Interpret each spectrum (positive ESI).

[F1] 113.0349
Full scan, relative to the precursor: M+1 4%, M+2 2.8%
Abundant [over 50%]: 70.0295 [C3H4NO+ loss of HNCO], 113.0348 [C4H5N2O2+ (precursor)]. Less abundant [10 to 50%]: 96.0084 [C4H2NO2+ loss of NH3]. Low abundance [up to 10%]: 95.0245 [C4H3N2O+ loss of H2O].
ID: Composition C4H5N2O2+; not identified further. Likely class: Diazines. Confidence 1.00. Elutes at 1.2 min. Collision energy 40.

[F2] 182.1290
Abundant [over 50%]: 123.0442, 136.0761 [C8H10NO+ loss of CH6N2]. Less abundant [10 to 50%]: 91.0549 [C7H7+ loss of C2H9N3O], 95.0495 [C6H7O+ loss of C3H9N3], 109.0766 [C6H9N2+ loss of C3H7NO], 119.0494, 147.0439, 165.0544, 182.1287 [C9H16N3O+ (precursor)]. Low abundance [up to 10%]: 137.0793.
ID: Composition C9H16N3O+; not identified further. Confidence 0.95. Elutes at 1.2 min. Collision energy 40.

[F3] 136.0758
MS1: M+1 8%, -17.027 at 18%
Abundant [over 50%]: 91.0549 [C7H7+ loss of CH3NO]. Less abundant [10 to 50%]: 94.0404, 110.0352, 119.0355, 119.0492 [C8H7O+ loss of NH3], 136.0761 [C8H10NO+ (precursor)]. Low abundance [up to 10%]: 55.0299, 81.0089, 82.0406, 92.0582, 107.0495 [C7H7O+ loss of CH3N], 118.0651.
ID: Composition C8H10NO+; not identified further. Possibly formed in the source. Confidence 1.00. Elutes at 1.2 min. Collision energy 40.

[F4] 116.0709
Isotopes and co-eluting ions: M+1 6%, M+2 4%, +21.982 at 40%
Abundant [over 50%]: 70.0658 [C4H8N+ loss of CH2O2]. Less abundant [10 to 50%]: 116.0709 [C5H10NO2+ (precursor)].
ID: Composition C5H10NO2+; not identified further. Possibly formed in the source. Confidence 1.00. Elutes at 1.2 min. Collision energy 40.

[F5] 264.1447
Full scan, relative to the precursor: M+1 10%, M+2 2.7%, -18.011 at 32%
Abundant [over 50%]: 246.1341 [C11H20NO5+ loss of H2O]. Less abundant [10 to 50%]: 72.0816 [C4H10N+ loss of C7H12O6], 84.0814 [C5H10N+ loss of C6H12O6], 87.0319, 182.1172, 200.1278, 218.1387 [C10H20NO4+ loss of CH2O2], 228.1231 [C11H18NO4+ loss of 2 H2O], 264.1451 [C11H22NO6+ (precursor)]. Low abundance [up to 10%]: 55.0551 [C4H7+], 56.0503 [C3H6N+], 61.0115, 70.0659 [C4H8N+ loss of C7H14O6], 84.0450 [C4H6NO+ loss of C7H16O5], 86.0970 [C5H12N+ loss of C6H10O6], 101.0601 [C5H9O2+ loss of C6H13NO4], 112.0759 [C6H10NO+ loss of C5H12O5], 114.0918 [C6H12NO+ loss of C5H10O5], 126.0553 [C6H8NO2+ loss of C5H14O4], 126.0916 [C7H12NO+ loss of C4H10O5], 130.0860 [C6H12NO2+ loss of C5H10O4], 133.0320, 140.1070 [C8H14NO+ loss of C3H8O5], 142.0865 [C7H12NO2+ loss of C4H10O4], 145.0736, 186.1131 [C9H16NO3+ loss of C2H6O3], 210.1128 [C11H16NO3+ loss of 3 H2O], 246.0783.
ID: Likely formula C11H21NO6 ([M+H]+, ion C11H22NO6+). Confidence 0.94. Elutes at 1.2 min. Collision energy 40.
Candidates for C11H21NO6 [M+H]+, with the chance of each: CC(C)CC(NCC(=O)C(O)C(O)CO)C(=O)O 0.42 | CC(C)CC(NCC1(O)OCC(O)C1O)C(=O)O (in silico) 0.06 | CCC(C)C(NCC(=O)C(O)C(O)CO)C(=O)O 0.04 | none of these 0.48

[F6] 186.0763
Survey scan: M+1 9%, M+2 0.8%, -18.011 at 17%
Abundant [over 50%]: 84.0451 [C4H6NO+ loss of C4H6O3], 126.0550 [C6H8NO2+ loss of C2H4O2]. Less abundant [10 to 50%]: 70.0658 [C4H8N+ loss of C4H4O4], 82.0659 [C5H8N+ loss of C3H4O4], 96.0449 [C5H6NO+ loss of C3H6O3], 98.0604 [C5H8NO+ loss of C3H4O3], 128.0706 [C6H10NO2+ loss of C2H2O2], 138.0551 [C7H8NO2+ loss of CH4O2], 144.0660 [C6H10NO3+ loss of C2H2O], 186.0770 [C8H12NO4+ (precursor)]. Low abundance [up to 10%]: 55.0551, 60.0452 [C2H6NO+ loss of C6H6O3], 61.0292 [C2H5O2+ loss of C6H7NO2], 68.0502, 69.0343, 72.0816 [C4H10N+ loss of C4H2O4], 80.0501, 81.0343, 84.0814 [C5H10N+ loss of C3H2O4], 97.0289 [C5H5O2+ loss of C3H7NO2], 109.0289, 112.0761 [C6H10NO+ loss of C2H2O3], 116.0711 [C5H10NO2+ loss of C3H2O2], 140.0714 [C7H10NO2+ loss of CH2O2], 140.1074, 168.0659 [C8H10NO3+ loss of H2O], 168.1229.
ID: Composition C8H12NO4+; not identified further. Possibly formed in the source. Confidence 1.00. Elutes at 1.2 min. Collision energy 40.

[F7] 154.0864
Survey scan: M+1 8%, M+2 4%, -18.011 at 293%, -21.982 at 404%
Abundant [over 50%]: 136.0758 [C8H10NO+ loss of H2O], 154.0864 [C8H12NO2+ (precursor)]. Less abundant [10 to 50%]: 126.0553 [C6H8NO2+ loss of C2H4]. Low abundance [up to 10%]: 95.0610, 110.0351, 111.0388, 123.0681 [C7H9NO+•].
ID: Composition C8H12NO2+; not identified further. Confidence 0.99. Elutes at 1.2 min. Collision energy 40.
Candidates for C8H11NO2 [M+H]+, with the chance of each: Octopamine, NCC(O)c1ccc(O)cc1 0.17 | 4-Deoxypyridoxine, Cc1ncc(CO)c(C)c1O 0.10 | none of these 0.73

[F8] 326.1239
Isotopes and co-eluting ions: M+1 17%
Abundant [over 50%]: 123.0442 [C7H7O2+], 280.1183 [C14H18NO5+ loss of CH2O2], 308.1136 [C15H18NO6+ loss of H2O], 326.1230 [C15H20NO7+ (precursor)]. Less abundant [10 to 50%]: 69.0342 [C4H5O+], 85.0288 [C4H5O2+], 87.0320, 91.0549 [C7H7+], 95.0495 [C6H7O+], 97.0289 [C5H5O2+], 107.0495 [C7H7O+], 112.0396 [C5H6NO2+], 119.0494 [C8H7O+], 121.0652 [C8H9O+], 127.0392 [C6H7O3+ loss of C9H13NO4], 136.0757 [C8H10NO+ loss of C7H10O6], 144.0656 [C6H10NO3+ loss of C9H10O4], 147.0439 [C9H7O2+ loss of C6H13NO5], 148.0755 [C9H10NO+ loss of C6H10O6], 165.0544 [C9H9O3+ loss of C6H11NO4], 182.0816 [C9H12NO3+ loss of C6H8O4], 194.0818 [C10H12NO3+ loss of C5H8O4]. Low abundance [up to 10%]: 146.0602 [C9H8NO+ loss of C6H12O6], 160.0760 [C10H10NO+ loss of C5H10O6], 161.0682, 260.0926 [C14H14NO4+ loss of CH6O3], 262.1074 [C14H16NO4+ loss of CH2O2 + H2O], 298.1287 [C14H20NO6+ loss of CO].
ID: Composition C15H20NO7+; not identified further. Confidence 1.00. Elutes at 1.2 min. Collision energy 40.

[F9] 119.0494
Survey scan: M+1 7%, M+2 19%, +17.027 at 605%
Abundant [over 50%]: 91.0549 [C7H7+ loss of CO]. Less abundant [10 to 50%]: 65.0394 [C5H5+ loss of C3H2O], 119.0495 [C8H7O+ (precursor)]. Low abundance [up to 10%]: 56.0503, 73.0848, 74.0608, 92.0581.
ID: Composition C8H7O+; not identified further. Confidence 0.99. Elutes at 1.2 min. Collision energy 40.
Candidates for C8H8O2 [M+H-H2O]+, with the chance of each: Phenylacetic acid, O=C(O)Cc1ccccc1 0.30 | none of these 0.70

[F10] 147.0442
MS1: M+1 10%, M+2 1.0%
Abundant [over 50%]: 119.0495 [C8H7O+ loss of CO]. Less abundant [10 to 50%]: 60.0816, 84.0451, 91.0549 [C7H7+ loss of C2O2], 147.0440 [C9H7O2+ (precursor)]. Low abundance [up to 10%]: 65.0392, 84.0814, 102.0552, 103.0549 [C8H7+ loss of CO2], 120.0528, 130.0500.
ID: Composition C9H7O2+; not identified further. Possibly formed in the source. Confidence 1.00. Elutes at 1.2 min. Collision energy 40.

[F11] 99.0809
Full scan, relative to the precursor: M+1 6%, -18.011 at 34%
Abundant [over 50%]: 81.0704 [C6H9+ loss of H2O]. Less abundant [10 to 50%]: 55.0550 [C4H7+ loss of C2H4O], 79.0549, 99.0808 [C6H11O+ (precursor)]. Low abundance [up to 10%]: 57.0344 [C3H5O+ loss of C3H6], 82.0739.
ID: Likely formula C6H10O ([M+H]+, ion C6H11O+). Confidence 0.79. Elutes at 1.3 min. Collision energy 40.
Candidates for C6H10O [M+H]+, with the chance of each: Cyclohexanone, O=C1CCCCC1 0.18 | 3-methylcyclopentanone, CC1CCC(=O)C1 0.08 | 4-hexen-3-one, CC=CC(=O)CC 0.07 | none of these 0.67

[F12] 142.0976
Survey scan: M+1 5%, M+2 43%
Abundant [over 50%]: 72.0815 [C4H10N+ loss of C2H2N2O]. Less abundant [10 to 50%]: 58.0659 [C3H8N+ loss of C3H4N2O], 114.1028 [C5H12N3+ loss of CO], 142.0977 [C6H12N3O+ (precursor)]. Low abundance [up to 10%]: 56.9430, 72.9378, 96.0810, 113.9637.
ID: Composition C6H12N3O+; not identified further. Confidence 0.95. Elutes at 1.3 min. Collision energy 40.
Candidates for C6H11N3O [M+H]+, with the chance of each: 2-imino-1,5,5-trimethylimidazolidin-4-one, CN1C(=N)NC(=O)C1(C)C 0.31 | none of these 0.69

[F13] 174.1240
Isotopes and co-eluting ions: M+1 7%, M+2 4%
Abundant [over 50%]: 174.1242 [C7H16N3O2+ (precursor)]. Less abundant [10 to 50%]: 71.0612 [C3H7N2+ loss of C4H9NO2], 72.0816 [C4H10N+ loss of C3H6N2O2], 84.0814 [C5H10N+ loss of C2H6N2O2], 86.0605 [C4H8NO+ loss of C3H8N2O], 87.0447 [C4H7O2+ loss of C3H9N3], 128.1071. Low abundance [up to 10%]: 55.0551 [C4H7+ loss of C3H9N3O2], 56.0503 [C3H6N+ loss of C4H10N2O2], 68.0502 [C4H6N+ loss of C3H10N2O2], 69.0342 [C4H5O+ loss of C3H11N3O], 69.0704 [C5H9+ loss of C2H7N3O2], 70.0658 [C4H8N+ loss of C3H8N2O2], 82.0659 [C5H8N+ loss of C2H8N2O2], 84.0450 [C4H6NO+ loss of C3H10N2O], 88.0876 [C3H10N3+ loss of C4H6O2], 93.0703, 104.0713 [C4H10NO2+ loss of C3H6N2], 110.0970, 114.0554 [C5H8NO2+ loss of C2H8N2], 115.0756 [C6H11O2+ loss of CH5N3], 118.0865 [C5H12NO2+ loss of C2H4N2], 128.0707 [C6H10NO2+ loss of CH6N2], 129.1024 [C6H13N2O+ loss of CH3NO], 132.0450, 156.0656, 156.1022, 158.0602.
ID: Likely formula C7H15N3O2 ([M+H]+, ion C7H16N3O2+). Likely class: Carboxylic acids and derivatives. Confidence 0.92. Elutes at 1.3 min. Collision energy 40.
Candidates for C7H15N3O2 [M+H]+, with the chance of each: CN=C(NC)NCCCC(=O)O (in silico) 0.23 | none of these 0.77

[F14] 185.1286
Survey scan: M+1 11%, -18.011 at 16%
Abundant [over 50%]: 123.0920 [C7H11N2+ loss of C2H6O2], 185.1285 [C9H17N2O2+ (precursor)]. Less abundant [10 to 50%]: 68.0502 [C4H6N+ loss of C5H11NO2], 84.0449 [C4H6NO+ loss of C5H11NO], 86.0605 [C4H8NO+ loss of C5H9NO], 114.0553 [C5H8NO2+ loss of C4H9N], 126.0553 [C6H8NO2+ loss of C3H9N], 137.1073 [C8H13N2+ loss of CH4O2], 167.1184 [C9H15N2O+ loss of H2O]. Low abundance [up to 10%]: 55.0551 [C4H7+ loss of C5H10N2O2], 70.0658 [C4H8N+ loss of C5H9NO2], 72.0451 [C3H6NO+ loss of C6H11NO], 72.0815 [C4H10N+ loss of C5H7NO2], 82.0659 [C5H8N+ loss of C4H9NO2], 84.0814 [C5H10N+ loss of C4H7NO2], 96.0451 [C5H6NO+ loss of C4H11NO], 98.0605 [C5H8NO+ loss of C4H9NO], 111.0920 [C6H11N2+ loss of C3H6O2], 121.0761 [C7H9N2+ loss of C2H8O2], 128.0708 [C6H10NO2+ loss of C3H7N], 138.0548, 139.0588, 139.0866 [C7H11N2O+ loss of C2H6O], 140.0709 [C7H10NO2+ loss of C2H7N], 144.0656, 157.0695, 157.0971 [C7H13N2O2+ loss of C2H4], 167.0817.
ID: Composition C9H17N2O2+; not identified further. This ion alone may not settle the call. Confidence 0.95. Elutes at 1.3 min. Collision energy 40.

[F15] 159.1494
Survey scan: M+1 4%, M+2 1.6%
Abundant [over 50%]: 86.0971 [C5H12N+ loss of C3H7NO]. Less abundant [10 to 50%]: 55.0551 [C4H7+ loss of C4H12N2O], 60.0817 [C3H10N+ loss of C5H9NO], 70.0658 [C4H8N+ loss of C4H11NO], 101.0604, 142.1227 [C8H16NO+ loss of NH3], 159.1489 [C8H19N2O+ (precursor)]. Low abundance [up to 10%]: 57.0344 [C3H5O+ loss of C5H14N2], 69.0706 [C5H9+ loss of C3H10N2O], 74.0608 [C3H8NO+ loss of C5H11N], 84.0814 [C5H10N+ loss of C3H9NO], 86.0607 [C4H8NO+ loss of C4H11N], 103.1235 [C5H15N2+ loss of C3H4O], 113.0713, 113.9641, 114.0553.
ID: C8H18N2O, [M+H]+: C3:0 Cadaverine or an isomer (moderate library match). CCC(=O)NCCCCCN. Elutes at 1.3 min. Collision energy 40.

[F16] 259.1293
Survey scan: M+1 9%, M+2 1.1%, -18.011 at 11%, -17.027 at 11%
Abundant [over 50%]: 259.1291 [C11H19N2O5+ (precursor)]. Less abundant [10 to 50%]: 84.0815 [C5H10N+ loss of C6H9NO5], 133.0759 [C8H9N2+ loss of C3H10O5], 163.0865 [C9H11N2O+ loss of C2H8O4], 177.1025 [C10H13N2O+ loss of CH6O4], 205.0969, 223.1073, 241.1185 [C11H17N2O4+ loss of H2O]. Low abundance [up to 10%]: 70.0659 [C4H8N+ loss of C7H11NO5], 84.0451 [C4H6NO+ loss of C7H13NO4], 86.0970 [C5H12N+ loss of C6H7NO5], 107.0608 [C6H7N2+ loss of C5H12O5], 116.0706 [C5H10NO2+ loss of C6H9NO3], 121.0763 [C7H9N2+ loss of C4H10O5], 131.0607 [C8H7N2+ loss of C3H12O5], 134.0841 [C8H10N2+•], 135.0915 [C8H11N2+ loss of C3H8O5], 137.0709 [C7H9N2O+ loss of C4H10O4], 147.0914 [C9H11N2+ loss of C2H8O5], 149.0708 [C8H9N2O+ loss of C3H10O4], 151.0865 [C8H11N2O+ loss of C3H8O4], 161.0711 [C9H9N2O+ loss of C2H10O4], 175.0863 [C10H11N2O+ loss of CH8O4], 179.0814 [C9H11N2O2+ loss of C2H8O3], 181.0971 [C9H13N2O2+ loss of C2H6O3], 193.0968, 195.1127 [C10H15N2O2+ loss of CH2O2 + H2O], 197.0921 [C9H13N2O3+ loss of C2H6O2].
ID: Likely formula C11H18N2O5 ([M+H]+, ion C11H19N2O5+). Confidence 0.99. Elutes at 1.3 min. Collision energy 40.
Candidates for C11H18N2O5 [M+H]+, with the chance of each: 4-[5-(2,3-dihydroxypropyl)pyrazin-2-yl]butane-1,2,3-triol, OCC(O)Cc1cnc(CC(O)C(O)CO)cn1 0.11 | 4-[6-(2,3-dihydroxypropyl)pyrazin-2-yl]butane-1,2,3-triol, OCC(O)Cc1cncc(CC(O)C(O)CO)n1 0.06 | none of these 0.83

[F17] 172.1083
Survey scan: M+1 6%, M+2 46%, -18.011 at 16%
Abundant [over 50%]: 172.1079 [C7H14N3O2+ (precursor)]. Less abundant [10 to 50%]: 70.0659 [C4H8N+ loss of C3H6N2O2], 84.0451 [C4H6NO+ loss of C3H8N2O], 130.0500, 130.0864 [C6H12NO2+ loss of CH2N2]. Low abundance [up to 10%]: 56.0503 [C3H6N+ loss of C4H8N2O2], 67.0551 [C5H7+ loss of C2H7N3O2], 71.0498, 72.0815 [C4H10N+ loss of C3H4N2O2], 74.0608, 84.0813 [C5H10N+ loss of C2H4N2O2], 86.0969 [C5H12N+ loss of C2H2N2O2], 94.0658 [C6H8N+ loss of CH6N2O2], 95.0607, 98.0604, 102.0553 [C4H8NO2+ loss of C3H6N2], 112.0761 [C6H10NO+ loss of CH4N2O], 112.0878, 113.0714 [C5H9N2O+ loss of C2H5NO], 116.0709 [C5H10NO2+ loss of C2H4N2], 126.0553 [C6H8NO2+ loss of CH6N2], 126.0915, 137.0712, 154.0972 [C7H12N3O+ loss of H2O], 155.0815 [C7H11N2O2+ loss of NH3], 155.1181.
ID: Likely formula C7H13N3O2 ([M+H]+, ion C7H14N3O2+). Confidence 0.82. Elutes at 1.3 min. Collision energy 40.
Candidates for C7H13N3O2 [M+H]+, with the chance of each: 2-(1-carbamimidoylpyrrolidin-2-yl)acetic acid, N=C(N)N1CCCC1CC(=O)O 0.45 | none of these 0.55

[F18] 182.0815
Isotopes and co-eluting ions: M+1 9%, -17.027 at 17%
Abundant [over 50%]: 136.0757 [C8H10NO+ loss of CH2O2]. Less abundant [10 to 50%]: 91.0547 [C7H7+ loss of C2H5NO3], 119.0495 [C8H7O+ loss of CH5NO2], 123.0442 [C7H7O2+ loss of C2H5NO], 147.0439 [C9H7O2+ loss of H2O + NH3], 165.0544 [C9H9O3+ loss of NH3]. Low abundance [up to 10%]: 95.0496 [C6H7O+ loss of C3H5NO2], 137.0795, 182.0814 [C9H12NO3+ (precursor)].
ID: Composition C9H12NO3+; not identified further. Confidence 1.00. Elutes at 1.3 min. Collision energy 40.

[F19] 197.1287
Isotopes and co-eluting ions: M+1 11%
Abundant [over 50%]: 179.1176 [C10H15N2O+ loss of H2O]. Less abundant [10 to 50%]: 84.0815 [C5H10N+ loss of C5H7NO2], 85.0767 [C4H9N2+ loss of C6H8O2], 114.0918 [C6H12NO+ loss of C4H5NO], 150.1152 [C9H14N2+•], 151.1232 [C9H15N2+ loss of CH2O2], 179.0822, 197.1281 [C10H17N2O2+ (precursor)]. Low abundance [up to 10%]: 72.0816 [C4H10N+ loss of C6H7NO2], 87.0446 [C4H7O2+ loss of C6H10N2], 112.0397 [C5H6NO2+ loss of C5H11N], 133.0762 [C8H9N2+ loss of C2H8O2], 135.0918, 137.1073, 149.1077, 152.0710, 180.1217.
ID: Composition C10H17N2O2+; not identified further. Confidence 0.98. Elutes at 1.3 min. Collision energy 40.

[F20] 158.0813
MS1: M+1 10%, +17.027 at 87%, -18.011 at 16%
Abundant [over 50%]: 70.0658 [C4H8N+ loss of C3H4O3], 86.0968 [C5H12N+ loss of C2O3], 98.0604 [C5H8NO+ loss of C2H4O2], 116.0708 [C5H10NO2+ loss of C2H2O]. Less abundant [10 to 50%]: 56.0504 [C3H6N+ loss of C4H6O3], 69.0705 [C5H9+ loss of C2H3NO3], 71.0499 [C4H7O+ loss of C3H5NO2], 84.0813 [C5H10N+ loss of C2H2O3], 112.0760 [C6H10NO+ loss of CH2O2], 112.1126, 113.0712, 140.0706 [C7H10NO2+ loss of H2O], 142.1229, 158.0818 [C7H12NO3+ (precursor)]. Low abundance [up to 10%]: 55.0186 [C3H3O+ loss of C4H9NO2], 55.0550 [C4H7+ loss of C3H5NO3], 57.0343 [C3H5O+ loss of C4H7NO2], 58.0659 [C3H8N+ loss of C4H4O3], 71.0612, 72.0450 [C3H6NO+ loss of C4H6O2], 72.0815 [C4H10N+ loss of C3H2O3], 74.0607 [C3H8NO+ loss of C4H4O2], 84.0450 [C4H6NO+ loss of C3H6O2], 86.0604 [C4H8NO+ loss of C3H4O2], 99.0447 [C5H7O2+ loss of C2H5NO], 102.0917 [C5H12NO+ loss of C2O2], 115.0629, 130.0652.
ID: Likely formula C7H11NO3 ([M+H]+, ion C7H12NO3+). Confidence 0.70. Elutes at 1.3 min. Collision energy 40.
Candidates for C7H11NO3 [M+H]+, with the chance of each: N-acetylproline, CC(=O)N1CCCC1C(=O)O 0.17 | none of these 0.83

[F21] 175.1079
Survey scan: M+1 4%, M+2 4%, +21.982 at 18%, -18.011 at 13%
Abundant [over 50%]: 72.0815 [C4H10N+ loss of C3H5NO3]. Less abundant [10 to 50%]: 70.0658 [C4H8N+ loss of C3H7NO3], 118.0866 [C5H12NO2+ loss of C2H3NO], 129.1024 [C6H13N2O+ loss of CH2O2]. Low abundance [up to 10%]: 55.0551 [C4H7+ loss of C3H8N2O3], 84.0814 [C5H10N+ loss of C2H5NO3], 87.0447 [C4H7O2+ loss of C3H8N2O], 98.0604 [C5H8NO+ loss of C2H7NO2], 112.0758, 113.0713 [C5H9N2O+ loss of C2H6O2], 116.0709 [C5H10NO2+ loss of C2H5NO], 130.0653, 130.0861 [C6H12NO2+ loss of CH3NO], 132.0446, 140.0707, 158.0600, 158.0809, 159.0766 [C6H11N2O3+ loss of CH4].
ID: Level 3: C7H14N2O3 | [M+H]+ | Gly-Val or isomer | CC(C)C(N=C(O)CN)C(=O)O. Elutes at 1.3 min. Collision energy 40.

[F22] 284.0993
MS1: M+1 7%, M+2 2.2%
Abundant [over 50%]: 152.0569 [C5H6N5O+ loss of C5H8O4]. Low abundance [up to 10%]: 135.0302, 153.0409 [C5H5N4O2+ loss of C5H9NO3].
ID: Likely formula C10H13N5O5 ([M+H]+, ion C10H14N5O5+). Confidence 1.00. Elutes at 1.3 min. Collision energy 40.
Candidates for C10H13N5O5 [M+H]+, with the chance of each: Guanosine, Nc1nc2c(ncn2C2OC(CO)C(O)C2O)c(=O)[nH]1 0.43 | none of these 0.57

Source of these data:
Sample origin: Mus musculus
Acquired on: ABI Sciex 5600 TripleTOF
Material: Feces
Treatment: ovariectomy plus saline injection
Run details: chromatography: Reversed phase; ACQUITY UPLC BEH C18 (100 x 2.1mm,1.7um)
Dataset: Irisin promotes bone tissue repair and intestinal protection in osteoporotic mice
